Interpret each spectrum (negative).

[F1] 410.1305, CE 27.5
LARGE, over 25% at m/z 61.9884.
MEDIUM, 5 to 25% at m/z 85.0296 [C4H5O2-].
SMALL, up to 5% at m/z 59.0137 [C2H3O2-].
ID: Precursor ion composition C15H24NO12-; no structure assigned.

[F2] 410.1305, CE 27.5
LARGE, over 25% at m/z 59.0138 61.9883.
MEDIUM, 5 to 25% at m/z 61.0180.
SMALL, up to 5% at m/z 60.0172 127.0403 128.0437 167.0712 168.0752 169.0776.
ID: No confident match or formula.

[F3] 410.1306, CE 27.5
LARGE, over 25% at m/z 61.9883.
MEDIUM, 5 to 25% at m/z 59.0139 [C2H3O2-] 85.0296 [C4H5O2-] 249.0030 375.0708.
SMALL, up to 5% at m/z 60.0172 61.0180 70.9311 71.0141 191.0569.
ID: Level 4: C15H24NO12-.

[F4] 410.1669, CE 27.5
LARGE, over 25% at m/z 59.0139 [C2H3O2-] 71.0138 [C3H3O2-] 101.0244 [C4H5O3-] 235.1189 [C10H19O6-] 367.1604 [C15H27O10- (loss of HNCO)].
MEDIUM, 5 to 25% at m/z 73.0295 [C3H5O2-] 85.0295 [C4H5O2-] 113.0246 [C5H5O3-] 161.0459 [C6H9O5-] 278.1332.
ID: Best ion formula, uncertain: C16H28NO11-.

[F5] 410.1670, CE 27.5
LARGE, over 25% at m/z 61.9883 99.0089 [C4H3O3-].
MEDIUM, 5 to 25% at m/z 59.0138 [C2H3O2-] 131.0351 [C5H7O4-].
SMALL, up to 5% at m/z 71.0138 96.9602 249.1502.
ID: Precursor ion composition C16H28NO11-; no structure assigned.

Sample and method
Organism listed for the study: Leonurus japonicus
Mass spectrometer: Q Exactive
Project: Reference metabolome of Leonurus japonicus, several tissues, redundant spectra removed
